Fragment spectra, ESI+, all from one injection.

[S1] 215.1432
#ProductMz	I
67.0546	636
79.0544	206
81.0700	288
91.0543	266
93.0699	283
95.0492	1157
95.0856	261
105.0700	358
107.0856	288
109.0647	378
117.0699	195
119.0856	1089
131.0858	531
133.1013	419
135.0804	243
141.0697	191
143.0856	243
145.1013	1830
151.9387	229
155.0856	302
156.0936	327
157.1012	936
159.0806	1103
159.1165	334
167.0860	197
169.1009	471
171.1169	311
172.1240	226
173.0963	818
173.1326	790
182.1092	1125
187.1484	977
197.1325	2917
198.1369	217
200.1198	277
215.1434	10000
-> Ion formula C15H19O+; adduct and structure open. (p = 1.00). Elutes at 200 s.

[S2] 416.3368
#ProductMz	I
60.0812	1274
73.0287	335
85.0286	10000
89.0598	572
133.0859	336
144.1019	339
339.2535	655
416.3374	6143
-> acylcarnitine; CAR 16:0;O; C23H45NO5; [M+H]+. Elutes at 208 s.

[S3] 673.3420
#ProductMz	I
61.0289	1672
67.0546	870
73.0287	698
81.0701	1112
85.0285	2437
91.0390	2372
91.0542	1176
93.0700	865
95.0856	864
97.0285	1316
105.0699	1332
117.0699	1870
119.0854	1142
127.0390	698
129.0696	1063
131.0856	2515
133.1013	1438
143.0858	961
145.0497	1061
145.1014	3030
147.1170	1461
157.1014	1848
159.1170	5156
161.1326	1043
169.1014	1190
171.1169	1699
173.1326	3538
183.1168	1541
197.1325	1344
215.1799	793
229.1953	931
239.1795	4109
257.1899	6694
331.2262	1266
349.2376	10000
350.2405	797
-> Ion formula C33H53O14+; adduct and structure open. (p = 0.99). Elutes at 195 s.

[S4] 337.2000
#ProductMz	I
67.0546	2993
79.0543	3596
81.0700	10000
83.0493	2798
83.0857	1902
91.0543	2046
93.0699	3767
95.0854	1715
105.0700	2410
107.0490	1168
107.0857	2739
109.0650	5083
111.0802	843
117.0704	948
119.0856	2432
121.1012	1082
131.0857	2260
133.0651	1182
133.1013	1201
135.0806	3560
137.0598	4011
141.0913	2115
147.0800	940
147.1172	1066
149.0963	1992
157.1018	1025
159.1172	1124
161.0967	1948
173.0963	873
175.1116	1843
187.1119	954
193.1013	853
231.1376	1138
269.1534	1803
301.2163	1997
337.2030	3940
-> Ion formula C19H29O5+; adduct and structure open. (p = 0.99). Elutes at 207 s.

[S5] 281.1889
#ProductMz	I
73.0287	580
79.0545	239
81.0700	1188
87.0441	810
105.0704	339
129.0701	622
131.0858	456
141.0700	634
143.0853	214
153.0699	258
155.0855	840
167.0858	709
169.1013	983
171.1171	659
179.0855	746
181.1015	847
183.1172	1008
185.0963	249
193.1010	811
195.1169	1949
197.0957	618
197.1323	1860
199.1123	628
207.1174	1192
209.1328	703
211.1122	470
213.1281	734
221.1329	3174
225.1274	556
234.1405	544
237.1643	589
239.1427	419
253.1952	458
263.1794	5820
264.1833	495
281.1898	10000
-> Ion formula C20H25O+; adduct and structure open. (p = 0.99). Elutes at 209 s.

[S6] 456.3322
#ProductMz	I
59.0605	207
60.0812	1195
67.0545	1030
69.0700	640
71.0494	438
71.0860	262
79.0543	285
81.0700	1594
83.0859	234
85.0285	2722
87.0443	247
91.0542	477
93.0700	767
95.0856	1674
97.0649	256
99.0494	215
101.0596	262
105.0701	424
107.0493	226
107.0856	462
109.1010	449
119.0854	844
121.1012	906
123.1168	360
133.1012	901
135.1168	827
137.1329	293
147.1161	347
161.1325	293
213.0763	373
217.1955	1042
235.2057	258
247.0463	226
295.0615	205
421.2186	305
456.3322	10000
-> [M+H]+ of CAR 18:2;O2, C25H45NO6 (rule-based lipid annotation). Only the carbons, unsaturation and extra oxygens of the chain are known. Elutes at 198 s.

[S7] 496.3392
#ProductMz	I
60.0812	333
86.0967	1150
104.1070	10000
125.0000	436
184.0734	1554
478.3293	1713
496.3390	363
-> Ion formula C24H51NO7P+; adduct and structure open. Likely class: Glycerophospholipids. (p = 1.00). Elutes at 206 s.

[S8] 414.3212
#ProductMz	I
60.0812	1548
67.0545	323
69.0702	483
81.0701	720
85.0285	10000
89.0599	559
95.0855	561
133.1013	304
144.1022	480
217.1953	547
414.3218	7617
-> [M+H]+ of CAR 16:1;O, C23H43NO5 (rule-based lipid annotation). Elutes at 198 s.

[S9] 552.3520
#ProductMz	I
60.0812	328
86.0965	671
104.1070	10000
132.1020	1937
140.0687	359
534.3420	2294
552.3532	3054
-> Level 4: C30H49NO8 | [M+H]+. Elutes at 213 s.

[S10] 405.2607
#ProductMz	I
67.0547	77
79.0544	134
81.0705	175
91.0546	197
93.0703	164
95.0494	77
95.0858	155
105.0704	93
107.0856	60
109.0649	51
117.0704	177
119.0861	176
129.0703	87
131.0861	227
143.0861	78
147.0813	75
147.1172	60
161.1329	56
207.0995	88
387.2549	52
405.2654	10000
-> Level 4: C24H36O5 | [M+H]+. Elutes at 218 s.

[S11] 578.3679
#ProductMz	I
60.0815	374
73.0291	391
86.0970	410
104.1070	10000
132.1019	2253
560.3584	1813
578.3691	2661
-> Tentative composition C32H52NO8+. (p = 0.52). Elutes at 215 s.

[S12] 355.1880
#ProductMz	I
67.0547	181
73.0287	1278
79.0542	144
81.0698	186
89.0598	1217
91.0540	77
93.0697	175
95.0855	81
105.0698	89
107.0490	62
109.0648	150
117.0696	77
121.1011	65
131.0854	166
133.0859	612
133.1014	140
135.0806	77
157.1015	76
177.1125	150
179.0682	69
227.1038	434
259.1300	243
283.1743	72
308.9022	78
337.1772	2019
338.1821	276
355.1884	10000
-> Ion C20H28NaO4+, likely [M+Na]+ of C20H28O4; structure open. (p = 0.95). Elutes at 211 s.

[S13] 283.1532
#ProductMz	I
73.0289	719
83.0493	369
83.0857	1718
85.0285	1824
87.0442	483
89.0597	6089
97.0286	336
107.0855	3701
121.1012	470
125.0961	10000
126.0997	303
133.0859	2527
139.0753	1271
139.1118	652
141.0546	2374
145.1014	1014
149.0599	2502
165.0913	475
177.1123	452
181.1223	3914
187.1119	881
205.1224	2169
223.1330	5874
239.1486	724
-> Ion formula C15H23O5+; adduct and structure open. May be an in-source fragment. (p = 1.00). Elutes at 195 s.

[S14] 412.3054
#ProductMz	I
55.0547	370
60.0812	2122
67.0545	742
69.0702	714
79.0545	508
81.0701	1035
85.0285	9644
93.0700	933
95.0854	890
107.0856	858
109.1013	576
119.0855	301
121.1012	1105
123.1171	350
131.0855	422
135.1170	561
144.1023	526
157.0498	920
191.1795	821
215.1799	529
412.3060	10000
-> Fragments are those of a acylcarnitine. Mass fits CAR 16:2;O, C23H41NO5, as [M+H]+. The places of the oxygens and of any double bond are not determined. Elutes at 201 s.

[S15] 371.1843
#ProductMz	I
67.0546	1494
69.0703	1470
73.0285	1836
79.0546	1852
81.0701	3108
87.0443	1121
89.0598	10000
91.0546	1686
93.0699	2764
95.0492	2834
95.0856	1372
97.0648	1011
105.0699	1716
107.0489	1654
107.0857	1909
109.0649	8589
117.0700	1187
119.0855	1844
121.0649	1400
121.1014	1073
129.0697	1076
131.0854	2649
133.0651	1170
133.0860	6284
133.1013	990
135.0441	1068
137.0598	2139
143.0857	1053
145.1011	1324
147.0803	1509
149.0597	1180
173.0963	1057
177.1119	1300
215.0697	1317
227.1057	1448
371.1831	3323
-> Ion formula C22H27O5+; adduct and structure open. (p = 0.99). Elutes at 218 s.

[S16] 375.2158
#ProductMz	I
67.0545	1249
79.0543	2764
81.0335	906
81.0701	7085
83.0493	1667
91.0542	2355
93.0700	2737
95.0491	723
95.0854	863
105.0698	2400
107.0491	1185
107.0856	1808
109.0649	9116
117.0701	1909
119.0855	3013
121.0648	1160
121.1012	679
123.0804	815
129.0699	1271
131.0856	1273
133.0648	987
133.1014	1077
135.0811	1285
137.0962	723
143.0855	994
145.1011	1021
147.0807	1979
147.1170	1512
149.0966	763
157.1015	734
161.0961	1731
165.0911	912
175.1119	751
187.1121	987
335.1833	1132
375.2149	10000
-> Ion C22H31O5+, likely [M+H]+ of C22H30O5; structure open. (p = 0.75). Elutes at 211 s.

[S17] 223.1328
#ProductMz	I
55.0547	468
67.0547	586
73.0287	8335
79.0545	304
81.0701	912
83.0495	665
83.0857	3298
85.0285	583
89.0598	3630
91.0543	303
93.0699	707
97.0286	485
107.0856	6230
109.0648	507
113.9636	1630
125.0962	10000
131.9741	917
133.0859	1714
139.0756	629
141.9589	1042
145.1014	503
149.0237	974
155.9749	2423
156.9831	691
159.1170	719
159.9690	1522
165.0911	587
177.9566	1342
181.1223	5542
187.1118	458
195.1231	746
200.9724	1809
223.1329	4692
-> Ion formula C13H19O3+; adduct and structure open. (p = 0.97). Elutes at 194 s.

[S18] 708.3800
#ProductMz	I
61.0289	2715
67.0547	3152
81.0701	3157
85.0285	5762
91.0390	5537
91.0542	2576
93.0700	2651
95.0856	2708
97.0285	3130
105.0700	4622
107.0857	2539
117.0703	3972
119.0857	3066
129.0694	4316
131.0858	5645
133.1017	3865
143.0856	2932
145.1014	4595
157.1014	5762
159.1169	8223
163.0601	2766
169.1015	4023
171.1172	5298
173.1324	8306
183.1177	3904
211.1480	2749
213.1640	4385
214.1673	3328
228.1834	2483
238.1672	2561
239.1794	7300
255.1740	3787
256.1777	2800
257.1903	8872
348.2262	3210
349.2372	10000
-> Ion C33H58NO15+, likely [M+NH4]+ of C33H54O15; structure open. (p = 0.96). Elutes at 193 s.

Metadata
Source given for the study: environmental samples
MS platform: Q Exactive
Preparation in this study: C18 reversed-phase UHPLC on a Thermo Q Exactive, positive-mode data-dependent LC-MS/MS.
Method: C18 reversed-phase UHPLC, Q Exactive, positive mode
Data set: EMP 500 Metabolomics
